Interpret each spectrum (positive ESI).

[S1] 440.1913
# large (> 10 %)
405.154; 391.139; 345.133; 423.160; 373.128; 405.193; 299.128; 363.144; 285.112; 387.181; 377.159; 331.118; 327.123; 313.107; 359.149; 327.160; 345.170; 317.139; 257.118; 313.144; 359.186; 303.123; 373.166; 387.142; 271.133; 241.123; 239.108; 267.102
Ion C21H30NO9+, likely [M+NH4]+ of C21H26O9; structure open. (p = 0.97). It comes off at 6.4 min.
Peaks: 239.108 = C16H15O2+; 241.123 = C16H17O2+ (loss of C5H13NO7); 257.118 = C16H17O3+ (loss of C5H13NO6); 271.133 = C17H19O3+ (loss of C4H11NO6); 299.128 = C18H19O4+ (loss of C3H11NO5); 303.123 = C17H19O5+ (loss of C4H11NO4); 313.107 = C18H17O5+ (loss of C3H13NO4); 313.144 = C19H21O4+ (loss of C2H9NO5); 317.139 = C18H21O5+ (loss of C3H9NO4); 327.123 = C19H19O5+ (loss of C2H11NO4); 327.160 = C20H23O4+ (loss of CH7NO5); 331.118 = C18H19O6+ (loss of C3H11NO3); 345.133 = C19H21O6+ (loss of C2H9NO3); 345.170 = C20H25O5+ (loss of CH5NO4); 359.149 = C20H23O6+ (loss of CH7NO3); 363.144 = C19H23O7+ (loss of C2H7NO2); 373.128 = C20H21O7+ (loss of CH9NO2); 377.159 = C20H25O7+ (loss of CH5NO2); 391.139 = C20H23O8+ (loss of CH7NO); 405.154 = C21H25O8+ (loss of H2O + NH3)

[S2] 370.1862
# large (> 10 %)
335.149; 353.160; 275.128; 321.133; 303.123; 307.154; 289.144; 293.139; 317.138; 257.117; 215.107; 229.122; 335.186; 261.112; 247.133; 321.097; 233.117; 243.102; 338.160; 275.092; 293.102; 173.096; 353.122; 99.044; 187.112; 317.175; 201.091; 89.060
Ion formula C18H28NO7+; adduct and structure open. (p = 1.00). It comes off at 6.4 min.
Peaks: 89.060 = C4H9O2+; 99.044 = C5H7O2+; 173.096 = C12H13O+ (loss of C6H15NO6); 187.112 = C13H15O+ (loss of C5H13NO6); 201.091 = C13H13O2+ (loss of C5H15NO5); 229.122 = C15H17O2+ (loss of C3H11NO5); 233.117 = C14H17O3+ (loss of C4H11NO4); 243.102 = C15H15O3+ (loss of C3H13NO4); 247.133 = C15H19O3+ (loss of C3H9NO4); 257.117 = C16H17O3+ (loss of C2H11NO4); 261.112 = C15H17O4+ (loss of C3H11NO3); 275.092 = C15H15O5+ (loss of C3H13NO2); 275.128 = C16H19O4+ (loss of C2H9NO3); 289.144 = C17H21O4+ (loss of CH7NO3); 293.102 = C15H17O6+ (loss of C3H11NO); 293.139 = C16H21O5+ (loss of C2H7NO2); 303.123 = C17H19O5+ (loss of CH9NO2); 307.154 = C17H23O5+ (loss of CH5NO2); 317.138 = C18H21O5+ (loss of 2 H2O + NH3); 321.133 = C17H21O6+ (loss of CH7NO); 335.149 = C18H23O6+ (loss of H2O + NH3); 338.160 = C17H24NO6+ (loss of CH4O); 353.160 = C18H25O7+ (loss of NH3)

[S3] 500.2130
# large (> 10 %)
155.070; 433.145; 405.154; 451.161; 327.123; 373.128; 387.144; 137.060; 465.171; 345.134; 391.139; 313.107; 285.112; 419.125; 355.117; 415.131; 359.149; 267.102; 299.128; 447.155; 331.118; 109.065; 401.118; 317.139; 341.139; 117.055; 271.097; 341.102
Ion C23H34NO11+, likely [M+NH4]+ of C23H30O11; structure open. (p = 0.98). It comes off at 6.4 min.
Peaks: 109.065 = C7H9O+; 117.055 = C5H9O3+; 137.060 = C8H9O2+; 155.070 = C8H11O3+; 267.102 = C17H15O3+; 271.097 = C16H15O4+; 317.139 = C18H21O5+ (loss of C5H13NO6); 341.139 = C20H21O5+ (loss of C3H13NO6); 355.117 = C20H19O6+ (loss of C3H15NO5); 359.149 = C20H23O6+ (loss of C3H11NO5); 373.128 = C20H21O7+ (loss of C3H13NO4); 387.144 = C21H23O7+ (loss of C2H11NO4); 391.139 = C20H23O8+ (loss of C3H11NO3); 405.154 = C21H25O8+ (loss of C2H9NO3); 451.161 = C22H27O10+ (loss of CH7NO)

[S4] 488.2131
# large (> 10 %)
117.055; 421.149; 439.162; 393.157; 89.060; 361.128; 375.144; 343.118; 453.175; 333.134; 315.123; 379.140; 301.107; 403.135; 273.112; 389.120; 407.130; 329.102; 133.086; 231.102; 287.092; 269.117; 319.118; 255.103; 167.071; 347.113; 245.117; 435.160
Ion C22H34NO11+, likely [M+NH4]+ of C22H30O11; structure open. (p = 0.97). It comes off at 6.4 min.
Peaks: 89.060 = C4H9O2+; 117.055 = C5H9O3+; 133.086 = C6H13O3+; 167.071 = C9H11O3+; 231.102 = C14H15O3+; 245.117 = C15H17O3+; 343.118 = C19H19O6+ (loss of C3H15NO5); 361.128 = C19H21O7+ (loss of C3H13NO4); 375.144 = C20H23O7+ (loss of C2H11NO4); 379.140 = C19H23O8+ (loss of C3H11NO3); 421.149 = C21H25O9+ (loss of CH9NO2); 453.175 = C22H29O10+ (loss of H2O + NH3)

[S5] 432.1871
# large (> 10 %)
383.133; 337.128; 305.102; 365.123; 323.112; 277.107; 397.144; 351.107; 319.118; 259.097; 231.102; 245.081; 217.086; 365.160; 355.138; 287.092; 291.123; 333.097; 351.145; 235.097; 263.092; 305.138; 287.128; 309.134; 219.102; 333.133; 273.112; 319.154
Ion C19H30NO10+, likely [M+NH4]+ of C19H26O10; structure open. (p = 0.93). It comes off at 6.4 min.
Peaks: 217.086 = C13H13O3+; 219.102 = C13H15O3+; 231.102 = C14H15O3+; 235.097 = C13H15O4+ (loss of C6H15NO6); 273.112 = C16H17O4+ (loss of C3H13NO6); 287.092 = C16H15O5+ (loss of C3H15NO5); 287.128 = C17H19O4+ (loss of C2H11NO6); 291.123 = C16H19O5+ (loss of C3H11NO5); 305.102 = C16H17O6+ (loss of C3H13NO4); 305.138 = C17H21O5+ (loss of C2H9NO5); 309.134 = C16H21O6+ (loss of C3H9NO4); 319.118 = C17H19O6+ (loss of C2H11NO4); 319.154 = C18H23O5+ (loss of CH7NO5); 323.112 = C16H19O7+ (loss of C3H11NO3); 333.097 = C17H17O7+ (loss of C2H13NO3); 333.133 = C18H21O6+ (loss of CH9NO4); 337.128 = C17H21O7+ (loss of C2H9NO3); 351.107 = C17H19O8+ (loss of C2H11NO2); 351.145 = C18H23O7+ (loss of CH7NO3); 355.138 = C17H23O8+ (loss of C2H7NO2); 365.123 = C18H21O8+ (loss of CH9NO2); 383.133 = C18H23O9+ (loss of CH7NO)

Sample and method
Source given for the study: Ocean Environmental Samples
Instrument: Q Exactive
Study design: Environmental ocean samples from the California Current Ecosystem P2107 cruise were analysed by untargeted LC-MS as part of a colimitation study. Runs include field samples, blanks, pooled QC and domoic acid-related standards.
Sample: method: Q Exactive
Project: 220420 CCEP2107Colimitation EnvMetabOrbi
